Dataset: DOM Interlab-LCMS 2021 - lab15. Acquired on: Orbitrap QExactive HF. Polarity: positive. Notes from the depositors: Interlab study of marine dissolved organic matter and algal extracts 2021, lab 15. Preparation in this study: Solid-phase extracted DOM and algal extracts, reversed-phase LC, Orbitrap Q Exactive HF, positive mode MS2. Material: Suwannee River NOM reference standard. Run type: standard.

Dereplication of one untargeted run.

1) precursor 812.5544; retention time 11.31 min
strong (>30%): 313.2739 [C19H37O3+] 551.5032
medium (5-30%): 239.2376 [C16H31O+] 539.2881 83.0862 [C6H11+] 95.0861 [C7H11+] 71.0862 [C5H11+] 303.3275 85.1018 [C6H13+] 57.0707 [C4H9+] 81.0705 [C6H9+] 303.3483
weak (<5%): 313.2946 [C20H41S+] 109.1017 [C8H13+]
-> Head-group and chain ions give sulfoquinovosyldiacylglycerol: SQDG 16:0_16:0, C41H78O12S, [M+NH4]+.

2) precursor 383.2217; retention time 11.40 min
strong (>30%): 383.2210 [C24H31O4+ precursor]
medium (5-30%): 365.2113 [C24H29O3+] 365.1753
weak (<5%): 365.2477 337.2165 [C23H29O2+] 303.3383 323.1650 [C21H23O3+] 323.2008 [C22H27O2+] 337.1433 145.1017 [C11H13+] 95.0862 [C7H11+] 277.1593 [C20H21O+] 199.1125 [C14H15O+] 119.0862 [C9H11+]
-> Ion formula C24H31O4+; adduct and structure open.

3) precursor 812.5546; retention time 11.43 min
strong (>30%): 313.2740 [C19H37O3+] 551.5037 [C35H67O4+]
medium (5-30%): 239.2371 [C16H31O+] 95.0864 [C7H11+] 539.2897 [C25H47O10S+] 303.3329 57.0707 [C4H9+] 71.0862 [C5H11+] 85.1018 [C6H13+] 83.0862 [C6H11+] 109.1015 [C8H13+]
weak (<5%): 81.0706 [C6H9+] 123.1172 [C9H15+] 97.1016
-> Head-group and chain ions give sulfoquinovosyldiacylglycerol: SQDG 16:0_16:0, C41H78O12S, [M+NH4]+. The spectrum gives chain length, not branching or attachment site.

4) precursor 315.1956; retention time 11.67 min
strong (>30%): 315.1950 [C20H27O3+ precursor]
medium (5-30%): 297.1855 [C20H25O2+] 269.1907 [C19H25O+] 218.0816
weak (<5%): 269.1532 303.3474 227.1429 255.1743 255.1379 241.1220 255.1017 187.1115 173.0961 [C12H13O+] 303.3263
-> Ion formula C20H27O3+; adduct and structure open.

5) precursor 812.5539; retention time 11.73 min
strong (>30%): 313.2737 551.5035
medium (5-30%): 239.2368 71.0863 [C5H11+] 539.2872 95.0861 [C7H11+] 57.0706 [C4H9+] 85.1018 [C6H13+] 83.0862 [C6H11+]
weak (<5%): 303.3377 81.0705 [C6H9+] 109.1016 [C8H13+] 191.0006 465.2508
-> sulfoquinovosyldiacylglycerol; SQDG 16:0_16:0; C41H78O12S; [M+NH4]+.

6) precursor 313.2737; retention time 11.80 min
strong (>30%): 313.2738 [C19H37O3+ precursor]
medium (5-30%): 57.0707 [C4H9+] 71.0863 [C5H11+] 95.0862 [C7H11+] 85.1019 [C6H13+] 109.1016 [C8H13+] 83.0862 [C6H11+]
weak (<5%): 81.0707 [C6H9+] 295.1693 257.2475 57.0343 [C3H5O+] 295.2060 303.3438 267.1749
-> Ion formula C19H37O3+; adduct and structure open. Likely class: Glycerolipids.

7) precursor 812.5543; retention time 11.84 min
strong (>30%): 313.2737 551.5034
medium (5-30%): 539.2883 239.2371 [C16H31O+] 71.0862 [C5H11+] 95.0860 [C7H11+] 85.1018 [C6H13+] 57.0706 [C4H9+] 303.3322 109.1015 [C8H13+]
weak (<5%): 83.0862 81.0705 257.2479 465.2502
-> [M+NH4]+ of SQDG 16:0_16:0, C41H78O12S (rule-based lipid annotation).

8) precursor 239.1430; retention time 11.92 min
strong (>30%): 239.1431 [C17H19O+ precursor]
medium (5-30%): 169.1013 [C13H13+] 221.1324 224.1196 [C16H16O+•] 211.1119 [C15H15O+] 183.1168 [C14H15+]
weak (<5%): 197.1325 [C15H17+] 211.1481 [C16H19+] 206.1093 [C16H14+•] 197.0962 [C14H13O+] 195.1165 196.0884 155.0856 [C12H11+] 196.1247
-> Ion formula C17H19O+; adduct and structure open.

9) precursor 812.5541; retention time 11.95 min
strong (>30%): 313.2739 [C19H37O3+] 551.5029
medium (5-30%): 239.2372 [C16H31O+] 539.2887 [C25H47O10S+] 95.0861 [C7H11+] 71.0862 [C5H11+] 85.1018 [C6H13+] 57.0706 [C4H9+] 303.3348 109.1016 [C8H13+] 83.0862 [C6H11+] 81.0706 [C6H9+]
weak (<5%): 123.1171 257.2471
-> SQDG 16:0_16:0, C41H78O12S, [M+NH4]+; sulfoquinovosyldiacylglycerol by its class-specific fragments.

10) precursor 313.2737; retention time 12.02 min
strong (>30%): 313.2732 [C19H37O3+ precursor]
medium (5-30%): 57.0706 [C4H9+] 71.0862 [C5H11+] 85.1018 [C6H13+] 95.0860 [C7H11+] 81.0704 [C6H9+] 109.1016 [C8H13+]
weak (<5%): 83.0862 [C6H11+] 57.0343 [C3H5O+] 257.2476 295.1693 295.1319 267.1742 69.0705 [C5H9+]
-> Ion formula C19H37O3+; adduct and structure open. Likely class: Glycerolipids.

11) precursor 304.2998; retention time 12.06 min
strong (>30%): 304.3001 [C21H38N+ precursor]
medium (5-30%): 91.0548 [C7H7+] 212.2374 [C14H30N+] 58.0659 [C3H8N+]
weak (<5%): 218.9294
-> [M]+ of C21H38N: Benzododecinium, CCCCCCCCCCCC[N+](C)(C)Cc1ccccc1, or an isomer much like it. Likely class: Benzene and substituted derivatives.
Candidates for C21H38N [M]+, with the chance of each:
- Benzododecinium, CCCCCCCCCCCC[N+](C)(C)Cc1ccccc1 0.96
- none of these 0.04

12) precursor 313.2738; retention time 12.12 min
strong (>30%): 313.2737 [C19H37O3+ precursor]
medium (5-30%): 71.0862 [C5H11+] 57.0707 [C4H9+] 95.0861 [C7H11+] 85.1018 [C6H13+] 81.0705 [C6H9+] 109.1016 [C8H13+]
weak (<5%): 83.0862 [C6H11+] 97.1017 [C7H13+] 257.2473 57.0343 [C3H5O+] 123.1171 [C9H15+] 69.0705 [C5H9+] 239.2371 [C16H31O+]
-> Ion formula C19H37O3+; adduct and structure open. Likely class: Glycerolipids.

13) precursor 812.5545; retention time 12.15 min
strong (>30%): 313.2738 551.5034
medium (5-30%): 303.3364 239.2368 71.0862 [C5H11+] 539.2891 [C25H47O10S+] 95.0861 [C7H11+] 57.0707 [C4H9+] 85.1019 [C6H13+]
weak (<5%): 109.1016 [C8H13+] 81.0706 [C6H9+] 83.0862 [C6H11+] 191.0011 257.2480
-> SQDG 16:0_16:0, C41H78O12S, [M+NH4]+; sulfoquinovosyldiacylglycerol by its class-specific fragments.

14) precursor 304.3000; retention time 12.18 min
strong (>30%): 304.3002 [C21H38N+ precursor]
medium (5-30%): 91.0548 [C7H7+] 212.2374 [C14H30N+] 58.0659 [C3H8N+]
-> [M]+ of C21H38N: Benzododecinium, CCCCCCCCCCCC[N+](C)(C)Cc1ccccc1, or an isomer much like it. Likely class: Benzene and substituted derivatives.
Candidates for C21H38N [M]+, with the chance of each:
- Benzododecinium, CCCCCCCCCCCC[N+](C)(C)Cc1ccccc1 0.97
- none of these 0.03

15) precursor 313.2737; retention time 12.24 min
strong (>30%): 313.2736 [C19H37O3+ precursor]
medium (5-30%): 71.0862 [C5H11+] 57.0706 [C4H9+] 85.1018 [C6H13+] 95.0861 [C7H11+] 109.1016 [C8H13+] 83.0862 [C6H11+] 81.0705 [C6H9+] 57.0343 [C3H5O+]
weak (<5%): 239.2368 69.0706 [C5H9+] 123.1170 [C9H15+] 97.1019 [C7H13+] 257.2469
-> Ion formula C19H37O3+; adduct and structure open. Likely class: Glycerolipids.

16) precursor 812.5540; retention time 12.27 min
strong (>30%): 313.2739 [C19H37O3+] 551.5036 [C35H67O4+]
medium (5-30%): 239.2370 539.2883 57.0707 [C4H9+] 95.0861 [C7H11+] 71.0863 [C5H11+] 303.3463 85.1019 [C6H13+]
weak (<5%): 109.1016 83.0863 191.0011 81.0706 123.1171
-> SQDG 16:0_16:0, C41H78O12S, [M+NH4]+; sulfoquinovosyldiacylglycerol by its class-specific fragments.

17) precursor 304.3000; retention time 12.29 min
strong (>30%): 304.3000 [C21H38N+ precursor]
medium (5-30%): 91.0548 [C7H7+] 212.2374 [C14H30N+] 58.0659 [C3H8N+]
weak (<5%): 248.1646 100.1126 166.0863 107.0495
-> Ion formula C21H38N+; adduct and structure open. Likely class: Benzene and substituted derivatives.

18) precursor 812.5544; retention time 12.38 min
strong (>30%): 313.2737 551.5034
medium (5-30%): 539.2894 [C25H47O10S+] 239.2368 303.3347 95.0861 [C7H11+] 71.0862 [C5H11+] 57.0707 [C4H9+] 85.1017 [C6H13+] 83.0862 [C6H11+]
weak (<5%): 465.2526 [C22H41O8S+] 109.1016 81.0706 191.0009
-> sulfoquinovosyldiacylglycerol; SQDG 16:0_16:0; C41H78O12S; [M+NH4]+.

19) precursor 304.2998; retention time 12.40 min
strong (>30%): 304.3000 [C21H38N+ precursor]
medium (5-30%): 91.0548 [C7H7+] 212.2374 [C14H30N+] 58.0659 [C3H8N+]
-> [M]+ of C21H38N: Benzododecinium, CCCCCCCCCCCC[N+](C)(C)Cc1ccccc1, or an isomer much like it. Likely class: Benzene and substituted derivatives.
Candidates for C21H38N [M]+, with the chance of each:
- Benzododecinium, CCCCCCCCCCCC[N+](C)(C)Cc1ccccc1 0.97
- none of these 0.03

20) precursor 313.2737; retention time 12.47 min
strong (>30%): 313.2737 [C19H37O3+ precursor]
medium (5-30%): 71.0862 [C5H11+] 57.0707 [C4H9+] 95.0861 [C7H11+] 85.1018 [C6H13+] 109.1016 [C8H13+] 81.0705 [C6H9+] 83.0862 [C6H11+]
weak (<5%): 57.0343 [C3H5O+] 239.2368 97.1018 [C7H13+] 303.3282 257.2473 67.0549 [C5H7+]
-> Ion formula C19H37O3+; adduct and structure open. Likely class: Glycerolipids.

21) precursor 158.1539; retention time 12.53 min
strong (>30%): 158.1542 [C9H20NO+ precursor]
medium (5-30%): 102.0918 [C5H12NO+]
weak (<5%): 57.0707 [C4H9+] 116.1073 [C6H14NO+]
-> Likely formula C9H19NO ([M+H]+, ion C9H20NO+).

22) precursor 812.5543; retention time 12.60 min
strong (>30%): 313.2738 [C19H37O3+] 551.5037 [C35H67O4+]
medium (5-30%): 239.2371 [C16H31O+] 71.0862 [C5H11+] 539.2897 [C25H47O10S+] 57.0707 [C4H9+] 95.0860 [C7H11+] 85.1018 [C6H13+]
weak (<5%): 109.1015 [C8H13+] 81.0706 [C6H9+] 83.0862 [C6H11+] 465.2523 303.3458 191.0009
-> Head-group and chain ions give sulfoquinovosyldiacylglycerol: SQDG 16:0_16:0, C41H78O12S, [M+NH4]+. The spectrum gives chain length, not branching or attachment site.

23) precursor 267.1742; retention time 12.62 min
strong (>30%): 267.1745 [C19H23O+ precursor]
medium (5-30%): 225.1275 [C16H17O+] 211.1119 [C15H15O+]
weak (<5%): 224.1198 [C16H16O+•] 239.1433 [C17H19O+] 197.1326 [C15H17+] 207.1168 [C16H15+] 197.0966 [C14H13O+] 252.1509 249.1641 [C19H21+] 155.0856 [C12H11+] 239.1798 [C18H23+] 225.1638 [C17H21+] 221.1324 [C17H17+]
-> Ion formula C19H23O+; adduct and structure open.

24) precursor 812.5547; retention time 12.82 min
strong (>30%): 313.2738 551.5034
medium (5-30%): 239.2367 539.2888 [C25H47O10S+] 71.0863 [C5H11+] 95.0861 [C7H11+] 57.0707 [C4H9+] 303.3332 85.1019 [C6H13+]
weak (<5%): 109.1017 [C8H13+] 83.0862 [C6H11+] 81.0705 [C6H9+] 257.2480 465.2517
-> sulfoquinovosyldiacylglycerol; SQDG 16:0_16:0; C41H78O12S; [M+NH4]+. The spectrum gives chain length, not branching or attachment site.

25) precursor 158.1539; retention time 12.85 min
strong (>30%): 158.1542 [C9H20NO+ precursor]
medium (5-30%): 102.0918 [C5H12NO+]
weak (<5%): 57.0707 [C4H9+] 116.1074
-> Likely formula C9H19NO ([M+H]+, ion C9H20NO+).

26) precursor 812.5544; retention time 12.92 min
strong (>30%): 313.2739 [C19H37O3+] 551.5037 [C35H67O4+]
medium (5-30%): 239.2373 [C16H31O+] 539.2885 71.0863 [C5H11+] 95.0862 [C7H11+] 57.0707 [C4H9+] 85.1018 [C6H13+] 109.1017 [C8H13+]
weak (<5%): 83.0862 [C6H11+] 303.3460 81.0704 257.2476 123.1172
-> [M+NH4]+ of SQDG 16:0_16:0, C41H78O12S (rule-based lipid annotation). Branching and the place of the chain on the backbone are not determined.

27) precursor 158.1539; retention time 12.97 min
strong (>30%): 158.1543 [C9H20NO+ precursor]
medium (5-30%): 102.0919 [C5H12NO+]
weak (<5%): 57.0706 [C4H9+] 116.1074 [C6H14NO+]
-> Likely formula C9H19NO ([M+H]+, ion C9H20NO+).

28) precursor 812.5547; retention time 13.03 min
strong (>30%): 313.2738 [C19H37O3+] 551.5036 [C35H67O4+]
medium (5-30%): 239.2371 [C16H31O+] 539.2888 [C25H47O10S+] 71.0863 [C5H11+] 95.0861 [C7H11+] 57.0707 [C4H9+] 85.1018 [C6H13+] 109.1017 [C8H13+]
weak (<5%): 81.0705 [C6H9+] 83.0861 [C6H11+] 123.1171 220.1124 191.0010
-> Head-group and chain ions give sulfoquinovosyldiacylglycerol: SQDG 16:0_16:0, C41H78O12S, [M+NH4]+.

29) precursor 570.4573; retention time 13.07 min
strong (>30%): 89.0603 [C4H9O2+] 133.0861 [C6H13O3+] 371.2279 [C16H35O9+] 177.1121 [C8H17O4+] 303.3461
medium (5-30%): 303.3243 87.0447 [C4H7O2+] 570.4590 [C29H64NO9+ precursor]
weak (<5%): 221.1393 [C10H21O5+] 239.1487 130.0863 329.8273 222.1640 411.2544
-> Likely formula C29H60O9 ([M+NH4]+, ion C29H64NO9+). Likely class: Organooxygen compounds.
Candidates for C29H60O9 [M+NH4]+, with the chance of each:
- CCCCCCCCCCCC(C)OCCOCCOCCOCCOCCOCCOCCOCCO 0.26
- CCCCCCCCCCCCCOCCOCCOCCOCCOCCOCCOCCOCCO 0.14
- CCCCCCCCCCC(CC)OCCOCCOCCOCCOCCOCCOCCOCCO (in silico) 0.04
- CCCCCCC(CCCCCC)OCCOCCOCCOCCOCCOCCOCCOCCO (in silico) 0.03
- none of these 0.53

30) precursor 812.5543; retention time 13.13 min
strong (>30%): 313.2738 [C19H37O3+] 551.5034
medium (5-30%): 239.2371 [C16H31O+] 539.2893 [C25H47O10S+] 95.0861 [C7H11+] 57.0707 [C4H9+] 71.0863 [C5H11+] 85.1018 [C6H13+]
weak (<5%): 83.0862 [C6H11+] 81.0705 [C6H9+] 109.1019 [C8H13+] 303.3420 123.1172 465.2528
-> Level 3: SQDG 16:0_16:0 | C41H78O12S | [M+NH4]+. The spectrum gives chain length, not branching or attachment site.

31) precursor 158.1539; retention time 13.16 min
strong (>30%): 158.1542 [C9H20NO+ precursor]
medium (5-30%): 102.0918 [C5H12NO+]
weak (<5%): 57.0706 [C4H9+] 116.1072
-> Likely formula C9H19NO ([M+H]+, ion C9H20NO+).

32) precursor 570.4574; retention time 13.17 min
strong (>30%): 133.0860 [C6H13O3+] 89.0603 [C4H9O2+] 371.2282 [C16H35O9+] 177.1125 [C8H17O4+]
medium (5-30%): 218.0241 303.3486 303.3269 218.0367 570.4565 [C29H64NO9+ precursor] 107.0706 [C4H11O3+] 87.0447 [C4H7O2+] 203.0773 107.9196 559.3622
-> Likely formula C29H60O9 ([M+NH4]+, ion C29H64NO9+). Likely class: Organooxygen compounds.
Candidates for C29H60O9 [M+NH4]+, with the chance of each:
- CCCCCCCCCCCC(C)OCCOCCOCCOCCOCCOCCOCCOCCO 0.26
- CCCCCCCCCCCCCOCCOCCOCCOCCOCCOCCOCCOCCO 0.14
- CCCCCCCCCCC(CC)OCCOCCOCCOCCOCCOCCOCCOCCO (in silico) 0.04
- CCCCCCC(CCCCCC)OCCOCCOCCOCCOCCOCCOCCOCCO (in silico) 0.03
- none of these 0.53

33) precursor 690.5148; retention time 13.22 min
strong (>30%): 284.2949 [C18H38NO+] 474.3428 [C25H48NO7+]
medium (5-30%): 690.5136 [C37H72NO10+ precursor] 60.0451 [C2H6NO+] 266.2844 [C18H36N+] 173.0446 [C7H9O5+] 155.0339 [C7H7O4+] 326.3056 [C20H40NO2+] 131.0341 [C5H7O4+] 456.3317 500.4686 [C30H62NO4+] 95.0861 [C7H11+] 85.0290 [C4H5O2+] 172.0603 [C7H10NO4+]
-> Formula only (level 4): C37H71NO10, [M+H]+.
